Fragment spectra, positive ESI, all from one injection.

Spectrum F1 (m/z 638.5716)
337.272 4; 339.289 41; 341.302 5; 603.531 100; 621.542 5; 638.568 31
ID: Lipid: DG 18:1_18:1 (C39H72O5, [M+NH4]+). RT 8.1 min.
Assigned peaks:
- 638.568 C39H76NO5+ precursor
- 621.542 C39H73O5+ loss of NH3
- 603.531 C39H71O4+ loss of H2O + NH3
- 341.302 C21H41O3+
- 339.289 C21H39O3+

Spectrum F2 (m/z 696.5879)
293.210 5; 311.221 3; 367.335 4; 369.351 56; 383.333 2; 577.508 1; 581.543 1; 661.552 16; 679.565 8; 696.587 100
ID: The ion is C45H78NO4+. RT 8.1 min.
Assigned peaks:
- 696.587 C45H78NO4+ precursor
- 679.565 C45H75O4+ loss of NH3
- 661.552 C45H73O3+ loss of H2O + NH3
- 369.351 C27H45+
- 367.335 C27H43+
- 311.221 C18H31O4+
- 293.210 C18H29O3+

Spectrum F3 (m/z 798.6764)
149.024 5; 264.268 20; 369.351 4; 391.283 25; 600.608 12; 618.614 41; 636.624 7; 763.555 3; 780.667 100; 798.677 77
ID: Ion C47H92NO8+, likely [M+H]+ of C47H91NO8; structure open. Class: Sphingolipids. RT 8.2 min.
Assigned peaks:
- 798.677 C47H92NO8+ precursor
- 780.667 C47H90NO7+ loss of H2O
- 636.624 C41H82NO3+ loss of C6H10O5
- 618.614 C41H80NO2+ loss of C6H12O6
- 600.608 C41H78NO+ loss of C6H14O7
- 391.283 C24H39O4+
- 369.351 C27H45+
- 264.268 C18H34N+
- 149.024 C8H5O3+

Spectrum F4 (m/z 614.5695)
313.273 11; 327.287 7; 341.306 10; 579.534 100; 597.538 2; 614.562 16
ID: Ion formula probably C37H76NO5+. RT 8.5 min.
Assigned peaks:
- 579.534 C37H71O4+ loss of H2O + NH3
- 341.306 C21H41O3+
- 327.287 C20H39O3+
- 313.273 C19H37O3+

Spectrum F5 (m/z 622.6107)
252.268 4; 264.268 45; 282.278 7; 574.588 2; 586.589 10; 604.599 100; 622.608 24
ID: Cer 18:1;O2/22:0, C40H79NO3, [M+H]+; ceramide by its class-specific fragments. RT 8.5 min.
Assigned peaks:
- 622.608 C40H80NO3+ precursor
- 604.599 C40H78NO2+ loss of H2O
- 586.589 C40H76NO+ loss of 2 H2O
- 282.278 C18H36NO+
- 264.268 C18H34N+
- 252.268 C17H34N+

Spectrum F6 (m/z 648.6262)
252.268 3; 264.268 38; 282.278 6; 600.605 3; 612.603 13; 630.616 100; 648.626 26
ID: Fragments are those of a ceramide. Mass fits Cer 18:1;O2/24:1, C42H81NO3, as [M+H]+. RT 8.5 min.
Assigned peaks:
- 648.626 C42H82NO3+ precursor
- 630.616 C42H80NO2+ loss of H2O
- 612.603 C42H78NO+ loss of 2 H2O
- 282.278 C18H36NO+
- 264.268 C18H34N+

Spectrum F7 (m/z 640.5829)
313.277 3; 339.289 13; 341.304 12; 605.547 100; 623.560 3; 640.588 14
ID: Ion C39H78NO5+, likely [M+NH4]+ of C39H74O5; structure open. RT 8.5 min.
Assigned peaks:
- 640.588 C39H78NO5+ precursor
- 605.547 C39H73O4+ loss of H2O + NH3
- 341.304 C21H41O3+
- 339.289 C21H39O3+

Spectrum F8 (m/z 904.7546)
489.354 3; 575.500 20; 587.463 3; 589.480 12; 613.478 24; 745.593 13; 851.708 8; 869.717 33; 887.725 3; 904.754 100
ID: Ion C55H102NO8+, likely [M+NH4]+ of C55H98O8; structure open. RT 8.6 min.
Assigned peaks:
- 904.754 C55H102NO8+ precursor
- 869.717 C55H97O7+ loss of H2O + NH3
- 851.708 C55H95O6+ loss of 2 H2O + NH3
- 745.593 C46H81O7+ loss of C9H21NO
- 589.480 C37H65O5+
- 587.463 C37H63O5+
- 575.500 C37H67O4+

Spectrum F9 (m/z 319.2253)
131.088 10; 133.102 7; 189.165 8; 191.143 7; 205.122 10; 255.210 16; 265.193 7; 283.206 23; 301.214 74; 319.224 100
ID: The ion is C20H31O3+. RT 8.6 min.
Assigned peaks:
- 319.224 C20H31O3+ precursor
- 301.214 C20H29O2+ loss of H2O
- 283.206 C20H27O+ loss of 2 H2O
- 265.193 C20H25+ loss of 3 H2O
- 255.210 C19H27+ loss of CH2O2 + H2O
- 205.122 C13H17O2+ loss of C7H14O
- 191.143 C13H19O+ loss of C7H12O2
- 189.165 C14H21+ loss of C6H10O3
- 133.102 C10H13+ loss of C10H18O3

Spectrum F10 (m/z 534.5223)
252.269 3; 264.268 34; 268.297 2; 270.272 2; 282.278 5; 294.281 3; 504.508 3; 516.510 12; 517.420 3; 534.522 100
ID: Fragments are those of a ceramide. Mass fits Cer 18:1;O2/17:0, C35H69NO3, as [M+H-H2O]+. RT 8.6 min.
Assigned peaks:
- 534.522 C35H68NO2+ precursor
- 516.510 C35H66NO+ loss of H2O
- 294.281 C19H36NO+
- 282.278 C18H36NO+
- 264.268 C18H34N+
- 252.269 C17H34N+

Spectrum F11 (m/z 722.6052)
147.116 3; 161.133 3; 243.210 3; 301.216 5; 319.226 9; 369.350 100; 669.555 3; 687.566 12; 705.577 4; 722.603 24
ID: Lipid CE 20:4;O2 (C47H76O4, [M+NH4]+); chains and positions are not fixed. RT 8.6 min.
Assigned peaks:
- 722.603 C47H80NO4+ precursor
- 705.577 C47H77O4+ loss of NH3
- 687.566 C47H75O3+ loss of H2O + NH3
- 369.350 C27H45+
- 319.226 C20H31O3+
- 301.216 C20H29O2+

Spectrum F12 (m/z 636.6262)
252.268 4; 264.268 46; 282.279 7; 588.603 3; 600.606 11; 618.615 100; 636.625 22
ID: Head-group and chain ions give ceramide: Cer 18:1;O2/23:0, C41H81NO3, [M+H]+. RT 8.7 min.
Assigned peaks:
- 636.625 C41H82NO3+ precursor
- 618.615 C41H80NO2+ loss of H2O
- 600.606 C41H78NO+ loss of 2 H2O
- 282.279 C18H36NO+
- 264.268 C18H34N+
- 252.268 C17H34N+

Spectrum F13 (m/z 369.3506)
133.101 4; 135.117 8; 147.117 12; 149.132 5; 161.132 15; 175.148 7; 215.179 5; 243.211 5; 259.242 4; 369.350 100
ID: The ion is C27H45+. May be an in-source fragment. RT 8.8 min.
Assigned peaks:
- 369.350 C27H45+ precursor
- 259.242 C19H31+ loss of C8H14
- 243.211 C18H27+ loss of C9H18
- 215.179 C16H23+ loss of C11H22
- 175.148 C13H19+ loss of C14H26
- 161.132 C12H17+
- 149.132 C11H17+
- 147.117 C11H15+
- 135.117 C10H15+
- 133.101 C10H13+

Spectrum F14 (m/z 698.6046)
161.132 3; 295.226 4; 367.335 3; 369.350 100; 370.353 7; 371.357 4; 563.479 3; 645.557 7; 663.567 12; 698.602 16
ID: Ion C45H80NO4+, likely [M+NH4]+ of C45H76O4; structure open. Class: Steroids and steroid derivatives. RT 8.8 min.
Assigned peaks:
- 698.602 C45H80NO4+ precursor
- 663.567 C45H75O3+ loss of H2O + NH3
- 645.557 C45H73O2+ loss of 2 H2O + NH3
- 369.350 C27H45+

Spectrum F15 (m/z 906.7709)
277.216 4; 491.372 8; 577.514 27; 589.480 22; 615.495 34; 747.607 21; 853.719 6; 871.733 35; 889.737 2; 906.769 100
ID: Ion formula probably C55H104NO8+. RT 8.8 min.
Assigned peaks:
- 906.769 C55H104NO8+ precursor
- 871.733 C55H99O7+ loss of H2O + NH3
- 747.607 C46H83O7+ loss of C9H21NO
- 589.480 C37H65O5+
- 577.514 C37H69O4+
- 491.372 C30H51O5+
- 277.216 C18H29O2+

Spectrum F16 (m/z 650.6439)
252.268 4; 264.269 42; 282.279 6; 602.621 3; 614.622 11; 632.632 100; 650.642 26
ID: Head-group and chain ions give ceramide: Cer 18:1;O2/24:0, C42H83NO3, [M+H]+. Double-bond positions are not determined. RT 8.9 min.
Assigned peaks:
- 650.642 C42H84NO3+ precursor
- 632.632 C42H82NO2+ loss of H2O
- 614.622 C42H80NO+ loss of 2 H2O
- 282.279 C18H36NO+
- 264.269 C18H34N+

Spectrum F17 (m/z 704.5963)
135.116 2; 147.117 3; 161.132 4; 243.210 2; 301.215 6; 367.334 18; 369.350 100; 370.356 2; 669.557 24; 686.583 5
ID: Lipid CE 20:5;O (C47H74O3, [M+NH4]+); chains and positions are not fixed. RT 8.9 min.
Assigned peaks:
- 686.583 C47H76NO2+ loss of H2O
- 669.557 C47H73O2+ loss of H2O + NH3
- 369.350 C27H45+
- 367.334 C27H43+
- 301.215 C20H29O2+

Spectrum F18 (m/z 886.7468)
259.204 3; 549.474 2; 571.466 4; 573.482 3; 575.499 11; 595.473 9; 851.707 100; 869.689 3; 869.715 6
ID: Ion formula probably C55H100NO7+. RT 8.9 min.
Assigned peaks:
- 869.715 C55H97O7+ loss of NH3
- 851.707 C55H95O6+ loss of H2O + NH3
- 575.499 C37H67O4+

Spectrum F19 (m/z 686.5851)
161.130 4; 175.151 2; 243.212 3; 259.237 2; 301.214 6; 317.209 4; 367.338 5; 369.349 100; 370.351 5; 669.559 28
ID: CE 20:6, C47H72O2, [M+NH4]+; cholesteryl ester by its class-specific fragments. RT 9.0 min.
Assigned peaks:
- 669.559 C47H73O2+ loss of NH3
- 369.349 C27H45+
- 367.338 C27H43+
- 301.214 C20H29O2+

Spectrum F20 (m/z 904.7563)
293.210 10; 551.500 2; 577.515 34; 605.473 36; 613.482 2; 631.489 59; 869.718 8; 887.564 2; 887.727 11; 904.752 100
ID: C55H98O8, [M+NH4]+: TG 52:4;O2 or an isomer (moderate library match). (triacylglycerol). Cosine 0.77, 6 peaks. RT 9.1 min.
Assigned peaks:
- 904.752 C55H102NO8+ precursor
- 887.727 C55H99O8+ loss of NH3
- 631.489 C39H67O6+
- 605.473 C37H65O6+
- 577.515 C37H69O4+
- 293.210 C18H29O3+

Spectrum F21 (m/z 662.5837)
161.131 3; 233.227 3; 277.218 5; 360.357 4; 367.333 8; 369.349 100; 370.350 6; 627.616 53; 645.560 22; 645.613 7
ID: Level 3: CE 18:4 | C45H72O2 | [M+NH4]+. RT 9.1 min.
Assigned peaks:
- 645.560 C45H73O2+ loss of NH3
- 369.349 C27H45+
- 367.333 C27H43+
- 277.218 C18H29O2+

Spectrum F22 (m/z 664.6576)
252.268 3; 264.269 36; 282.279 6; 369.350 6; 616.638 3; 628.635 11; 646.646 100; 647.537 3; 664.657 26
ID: Cer 18:1;O2/25:0, C43H85NO3, [M+H]+; ceramide by its class-specific fragments. Double-bond positions are not determined. RT 9.1 min.
Assigned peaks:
- 664.657 C43H86NO3+ precursor
- 646.646 C43H84NO2+ loss of H2O
- 628.635 C43H82NO+ loss of 2 H2O
- 282.279 C18H36NO+
- 264.269 C18H34N+

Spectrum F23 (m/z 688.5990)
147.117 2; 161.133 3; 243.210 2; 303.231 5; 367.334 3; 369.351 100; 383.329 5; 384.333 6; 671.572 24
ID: CE 20:5, C47H74O2, [M+NH4]+; cholesteryl ester by its class-specific fragments. RT 9.2 min.
Assigned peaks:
- 671.572 C47H75O2+ loss of NH3
- 383.329 C27H43O+
- 369.351 C27H45+
- 303.231 C20H31O2+

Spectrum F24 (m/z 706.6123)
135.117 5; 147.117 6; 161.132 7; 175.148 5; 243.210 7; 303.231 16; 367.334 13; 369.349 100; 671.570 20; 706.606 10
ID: Lipid CE 20:4;O (C47H76O3, [M+NH4]+); chains and positions are not fixed. RT 9.2 min.
Assigned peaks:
- 706.606 C47H80NO3+ precursor
- 671.570 C47H75O2+ loss of H2O + NH3
- 369.349 C27H45+
- 367.334 C27H43+
- 303.231 C20H31O2+
- 243.210 C18H27+
- 175.148 C13H19+
- 161.132 C12H17+
- 147.117 C11H15+
- 135.117 C10H15+

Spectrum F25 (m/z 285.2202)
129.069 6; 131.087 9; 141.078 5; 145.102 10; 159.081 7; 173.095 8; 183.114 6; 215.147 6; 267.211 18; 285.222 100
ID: The ion is C20H29O+. RT 9.3 min.
Assigned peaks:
- 285.222 C20H29O+ precursor
- 267.211 C20H27+ loss of H2O
- 173.095 C12H13O+ loss of C8H16
- 159.081 C11H11O+ loss of C9H18
- 145.102 C11H13+ loss of C9H16O
- 129.069 C10H9+ loss of C10H20O

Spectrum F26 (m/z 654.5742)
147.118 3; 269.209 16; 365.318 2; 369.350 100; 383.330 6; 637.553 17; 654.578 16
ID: Ion C43H76NO3+, likely [M+NH4]+ of C43H72O3; structure open. Class: Steroids and steroid derivatives. RT 9.3 min.
Assigned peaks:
- 654.578 C43H76NO3+ precursor
- 637.553 C43H73O3+ loss of NH3
- 383.330 C27H43O+
- 369.350 C27H45+
- 269.209 C16H29O3+

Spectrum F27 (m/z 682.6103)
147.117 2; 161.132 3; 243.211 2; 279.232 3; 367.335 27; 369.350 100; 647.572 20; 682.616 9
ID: Lipid CE 18:2;O (C45H76O3, [M+NH4]+); chains and positions are not fixed. RT 9.3 min.
Assigned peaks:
- 682.616 C45H80NO3+ precursor
- 647.572 C45H75O2+ loss of H2O + NH3
- 369.350 C27H45+
- 367.335 C27H43+

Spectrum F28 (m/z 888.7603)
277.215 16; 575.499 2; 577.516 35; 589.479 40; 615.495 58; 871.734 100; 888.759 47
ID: Ion C55H102NO7+, likely [M+NH4]+ of C55H98O7; structure open. Class: Glycerolipids. RT 9.5 min.
Assigned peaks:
- 888.759 C55H102NO7+ precursor
- 871.734 C55H99O7+ loss of NH3
- 615.495 C39H67O5+
- 589.479 C37H65O5+
- 577.516 C37H69O4+
- 277.215 C18H29O2+

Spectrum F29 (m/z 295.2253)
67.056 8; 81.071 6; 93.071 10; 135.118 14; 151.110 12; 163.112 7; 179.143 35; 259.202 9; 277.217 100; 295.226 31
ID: The ion is C18H31O3+. RT 9.5 min.
Assigned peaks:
- 295.226 C18H31O3+ precursor
- 277.217 C18H29O2+ loss of H2O
- 179.143 C12H19O+ loss of C6H12O2
- 163.112 C11H15O+ loss of C7H16O2
- 135.118 C10H15+ loss of C8H16O3
- 93.071 C7H9+

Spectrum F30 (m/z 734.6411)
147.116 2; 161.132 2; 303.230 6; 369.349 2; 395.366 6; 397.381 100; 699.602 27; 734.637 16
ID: Ion C49H84NO3+, likely [M+NH4]+ of C49H80O3; structure open. Class: Steroids and steroid derivatives. RT 9.6 min.
Possible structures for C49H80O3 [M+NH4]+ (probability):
- CCCCCC=CCC=CCC=CC=CC(O)CCCC(=O)OC1CCC2(C)C(=CCC3C2CCC2(C)C(C(C)CCC(CC)C(C)C)CCC32)C1 (in silico), p=6%
- CCCCCC(O)C=CC=CCC=CCC=CCCCC(=O)OC1CCC2(C)C(=CCC3C2CCC2(C)C(C(C)CCC(CC)C(C)C)CCC32)C1 (in silico), p=4%
- not listed, p=90%
Assigned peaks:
- 734.637 C49H84NO3+ precursor
- 699.602 C49H79O2+ loss of H2O + NH3
- 397.381 C29H49+
- 395.366 C29H47+
- 303.230 C20H31O2+

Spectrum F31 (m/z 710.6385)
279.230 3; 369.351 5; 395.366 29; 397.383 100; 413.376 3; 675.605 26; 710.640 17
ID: Ion C47H84NO3+, likely [M+NH4]+ of C47H80O3; structure open. Class: Steroids and steroid derivatives. RT 9.6 min.
Possible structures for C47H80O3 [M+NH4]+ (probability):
- CCC=CCC=CCC=CCCCCCCCC(=O)OC1(O)CCCC2CCC3C4CCC(C(C)CCC(CC)C(C)C)C4(C)CCC3C21C, p=7%
- CCCCCC=CC=CC(O)CCCCCCCC(=O)OC1CCC2(C)C(=CCC3C2CCC2(C)C(C(C)CCC(CC)C(C)C)CCC32)C1 (in silico), p=6%
- CCCCCC(O)C=CC=CCCCCCCCC(=O)OC1CCC2(C)C(=CCC3C2CCC2(C)C(C(C)CCC(CC)C(C)C)CCC32)C1 (in silico), p=5%
- CCCCCC1OC1CC=CCCCCCCCC(=O)OC1CCC2(C)C(=CCC3C2CCC2(C)C(C(C)CCC(CC)C(C)C)CCC32)C1 (in silico), p=4%
- not listed, p=78%
Assigned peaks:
- 710.640 C47H84NO3+ precursor
- 675.605 C47H79O2+ loss of H2O + NH3
- 397.383 C29H49+
- 395.366 C29H47+
- 369.351 C27H45+

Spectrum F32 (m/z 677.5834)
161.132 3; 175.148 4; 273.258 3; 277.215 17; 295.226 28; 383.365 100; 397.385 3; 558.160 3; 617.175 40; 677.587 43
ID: Ion C46H77O3+, likely [M+H]+ of C46H76O3; structure open. RT 9.7 min.
Possible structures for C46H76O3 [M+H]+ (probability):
- CCCCCc1oc(CCCCCCC(=O)OC2CCC3(C)C(=CCC4C3CCC3(C)C(C(C)CCCCC(C)C)CCC43)C2)c(C)c1C (in silico), p=7%
- CCCCCC(=O)C=CC=CCCCCCCCC(=O)OC1CCC2(C)C(=CCC3C2CCC2(C)C(C(C)CCCCC(C)C)CCC32)C1 (in silico), p=3%
- not listed, p=90%
Assigned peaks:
- 677.587 C46H77O3+ precursor
- 383.365 C28H47+
- 295.226 C18H31O3+
- 277.215 C18H29O2+

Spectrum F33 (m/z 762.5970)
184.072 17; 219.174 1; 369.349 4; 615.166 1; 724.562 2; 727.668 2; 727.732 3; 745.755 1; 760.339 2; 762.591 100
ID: Level 3: PC 34:0 | C42H84NO8P | [M+H]+. RT 9.7 min.
Assigned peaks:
- 369.349 C27H45+
- 219.174 C15H23O+
- 184.072 C5H15NO4P+

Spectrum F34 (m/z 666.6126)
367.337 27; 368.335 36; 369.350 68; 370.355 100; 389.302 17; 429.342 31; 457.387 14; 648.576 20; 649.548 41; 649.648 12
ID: [M+NH4]+ of CE 18:2, C45H76O2 (rule-based lipid annotation). The chain is known only by its carbons and double bonds. RT 9.8 min.
Assigned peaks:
- 369.350 C27H45+
- 367.337 C27H43+

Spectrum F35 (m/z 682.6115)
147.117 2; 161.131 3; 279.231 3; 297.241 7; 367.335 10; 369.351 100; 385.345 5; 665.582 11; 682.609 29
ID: Lipid CE 18:2;O (C45H76O3, [M+NH4]+); chains and positions are not fixed. RT 9.9 min.
Assigned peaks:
- 682.609 C45H80NO3+ precursor
- 665.582 C45H77O3+ loss of NH3
- 385.345 C27H45O+
- 369.351 C27H45+
- 367.335 C27H43+
- 297.241 C18H33O3+

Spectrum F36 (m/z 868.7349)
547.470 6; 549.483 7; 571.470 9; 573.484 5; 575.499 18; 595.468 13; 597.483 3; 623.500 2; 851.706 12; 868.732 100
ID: triacylglycerol; TG 52:6; C55H94O6; [M+NH4]+. RT 9.9 min.
Assigned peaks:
- 868.732 C55H98NO6+ precursor
- 851.706 C55H95O6+ loss of NH3
- 623.500 C41H67O4+
- 597.483 C39H65O4+
- 595.468 C39H63O4+
- 575.499 C37H67O4+
- 573.484 C37H65O4+
- 571.470 C37H63O4+
- 549.483 C35H65O4+
- 547.470 C35H63O4+

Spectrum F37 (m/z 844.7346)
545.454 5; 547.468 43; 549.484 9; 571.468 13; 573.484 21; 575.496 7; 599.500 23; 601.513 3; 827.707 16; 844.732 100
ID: [M+NH4]+ of TG 50:4, C53H94O6 (rule-based lipid annotation). RT 10.0 min.
Assigned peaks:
- 844.732 C53H98NO6+ precursor
- 827.707 C53H95O6+ loss of NH3
- 599.500 C39H67O4+
- 573.484 C37H65O4+
- 571.468 C37H63O4+
- 549.484 C35H65O4+
- 547.468 C35H63O4+
- 545.454 C35H61O4+

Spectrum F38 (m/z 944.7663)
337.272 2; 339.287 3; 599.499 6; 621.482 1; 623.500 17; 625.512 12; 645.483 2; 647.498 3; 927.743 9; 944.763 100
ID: triacylglycerol; TG 58:10; C61H98O6; [M+NH4]+. Sum composition; the individual chains are not resolved. RT 10.0 min.
Assigned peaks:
- 944.763 C61H102NO6+ precursor
- 927.743 C61H99O6+ loss of NH3
- 647.498 C43H67O4+
- 645.483 C43H65O4+
- 623.500 C41H67O4+
- 599.499 C39H67O4+
- 339.287 C21H39O3+
- 337.272 C21H37O3+

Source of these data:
Organism: Rattus norvegicus
Method: reversed phase LC-QTOF
Feeding state: Fast
Treatment: caloric restriction 40%
Time: 52 weeks of diet
Material: plasma
Genotype: low capacity runner
Title: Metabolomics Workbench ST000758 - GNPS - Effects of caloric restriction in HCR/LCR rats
